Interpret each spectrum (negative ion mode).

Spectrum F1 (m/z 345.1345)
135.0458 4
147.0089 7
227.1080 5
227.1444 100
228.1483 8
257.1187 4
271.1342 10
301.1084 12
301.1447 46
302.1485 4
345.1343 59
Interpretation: Ion C19H21O6-, likely [M-H]- of C19H22O6; structure open. (p = 0.99). Energy setting: 27.5.
Peak formulas, by exact mass: 135.0458 C8H7O2-; 227.1080 C15H15O2-; 227.1444 C16H19O-; 257.1187 C16H17O3- (loss of C3H4O3); 271.1342 C17H19O3- (loss of C2H2O3); 301.1084 C17H17O5- (loss of C2H4O); 301.1447 C18H21O4- (loss of CO2); 345.1343 C19H21O6- (precursor)

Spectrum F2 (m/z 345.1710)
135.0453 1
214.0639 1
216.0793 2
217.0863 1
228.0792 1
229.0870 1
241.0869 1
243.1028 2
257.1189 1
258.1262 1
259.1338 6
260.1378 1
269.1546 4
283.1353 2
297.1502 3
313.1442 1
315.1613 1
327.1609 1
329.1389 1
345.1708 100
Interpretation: Ion formula C20H25O5-; adduct and structure open. Likely class: Prenol lipids. (p = 1.00). Energy setting: 27.5.
Peak formulas, by exact mass: 135.0453 C8H7O2-; 216.0793 C13H12O3-•; 228.0792 C14H12O3-•; 229.0870 C14H13O3-; 241.0869 C15H13O3-; 243.1028 C15H15O3-; 257.1189 C16H17O3- (loss of C4H8O2); 258.1262 C16H18O3-•; 259.1338 C16H19O3- (loss of C4H6O2); 269.1546 C18H21O2- (loss of C2H4O3); 283.1353 C18H19O3- (loss of C2H6O2); 297.1502 C19H21O3- (loss of CH4O2); 313.1442 C19H21O4- (loss of CH4O); 315.1613 C19H23O4- (loss of CH2O); 327.1609 C20H23O4- (loss of H2O); 329.1389 C19H21O5- (loss of CH4); 345.1708 C20H25O5- (precursor)

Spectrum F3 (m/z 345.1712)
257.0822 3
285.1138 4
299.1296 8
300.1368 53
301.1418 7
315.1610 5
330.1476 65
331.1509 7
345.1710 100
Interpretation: Ion formula C20H25O5-; adduct and structure open. Likely class: Prenol lipids. (p = 0.99). Energy setting: 27.5.
Peak formulas, by exact mass: 257.0822 C15H13O4- (loss of C5H12O); 285.1138 C17H17O4- (loss of C3H8O); 299.1296 C18H19O4- (loss of C2H6O); 300.1368 C18H20O4-•; 315.1610 C19H23O4- (loss of CH2O); 330.1476 C19H22O5-•; 345.1710 C20H25O5- (precursor)

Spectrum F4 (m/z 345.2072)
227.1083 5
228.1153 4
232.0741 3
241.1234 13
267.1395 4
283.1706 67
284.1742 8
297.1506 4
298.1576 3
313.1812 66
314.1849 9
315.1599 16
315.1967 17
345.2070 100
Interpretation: Ion C21H29O4-, likely [M-H]- of C21H30O4; structure open. Likely class: Prenol lipids. (p = 0.96). Energy setting: 27.5.
Peak formulas, by exact mass: 227.1083 C15H15O2-; 241.1234 C16H17O2-; 267.1395 C18H19O2- (loss of C3H10O2); 283.1706 C19H23O2- (loss of C2H6O2); 297.1506 C19H21O3- (loss of C2H8O); 313.1812 C20H25O3- (loss of CH4O); 315.1599 C19H23O4- (loss of C2H6); 315.1967 C20H27O3- (loss of CH2O); 345.2070 C21H29O4- (precursor)

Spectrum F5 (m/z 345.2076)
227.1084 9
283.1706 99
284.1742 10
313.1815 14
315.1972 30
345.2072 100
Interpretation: Ion C21H29O4-, likely [M-H]- of C21H30O4; structure open. Likely class: Prenol lipids. (p = 0.99). Energy setting: 27.5.
Peak formulas, by exact mass: 227.1084 C15H15O2-; 283.1706 C19H23O2- (loss of C2H6O2); 313.1815 C20H25O3- (loss of CH4O); 315.1972 C20H27O3- (loss of CH2O); 345.2072 C21H29O4- (precursor)

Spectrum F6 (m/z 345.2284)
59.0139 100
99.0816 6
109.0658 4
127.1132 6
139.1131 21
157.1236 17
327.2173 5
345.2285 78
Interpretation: Ion C18H33O6-, likely [M-H]- of C18H34O6; structure open. (p = 0.90). Energy setting: 27.5.
Peak formulas, by exact mass: 59.0139 C2H3O2-; 99.0816 C6H11O-; 109.0658 C7H9O-; 127.1132 C8H15O-; 139.1131 C9H15O-; 157.1236 C9H17O2-; 327.2173 C18H31O5- (loss of H2O); 345.2285 C18H33O6- (precursor)

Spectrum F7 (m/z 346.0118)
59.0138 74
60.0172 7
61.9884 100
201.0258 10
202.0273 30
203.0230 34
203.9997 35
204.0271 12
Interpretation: Unassigned. Energy setting: 27.5.

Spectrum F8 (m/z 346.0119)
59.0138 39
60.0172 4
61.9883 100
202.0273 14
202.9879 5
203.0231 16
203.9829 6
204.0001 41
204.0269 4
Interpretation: No confident match or formula. Energy setting: 27.5.

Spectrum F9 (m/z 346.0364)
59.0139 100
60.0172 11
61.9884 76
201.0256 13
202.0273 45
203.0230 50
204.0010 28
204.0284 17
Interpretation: No annotation. Energy setting: 27.5.

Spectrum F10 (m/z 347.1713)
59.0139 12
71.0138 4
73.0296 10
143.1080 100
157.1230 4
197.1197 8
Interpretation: Ion formula C16H27O8-; adduct and structure open. (p = 0.99). Energy setting: 27.5.
Peak formulas, by exact mass: 59.0139 C2H3O2-; 71.0138 C3H3O2-; 73.0296 C3H5O2-; 143.1080 C8H15O2-; 157.1230 C9H17O2-

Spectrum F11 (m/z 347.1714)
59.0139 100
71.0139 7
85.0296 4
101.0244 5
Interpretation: Ion formula C16H27O8-; adduct and structure open. Likely class: Fatty Acyls. (p = 1.00). Energy setting: 27.5.
Peak formulas, by exact mass: 59.0139 C2H3O2-; 71.0139 C3H3O2-; 85.0296 C4H5O2-; 101.0244 C4H5O3-

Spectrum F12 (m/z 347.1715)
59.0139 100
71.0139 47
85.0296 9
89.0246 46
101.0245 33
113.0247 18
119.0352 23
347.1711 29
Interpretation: Level 3: related to the [M-H]- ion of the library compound, CC1=C(COC2OC(CO)C(O)C(O)C2O)C(C(CO)C(=O)O)CC1, with +H2 -O (-13.9793 Da). So [M-H]- of C16H28O8. Reads as a carbonyl reduced to CH2. Energy setting: 27.5.
Peak formulas, by exact mass: 59.0139 C2H3O2-; 71.0139 C3H3O2-; 85.0296 C4H5O2-; 89.0246 C3H5O3-; 101.0245 C4H5O3-; 113.0247 C5H5O3-; 119.0352 C4H7O4-; 347.1711 C16H27O8- (precursor)
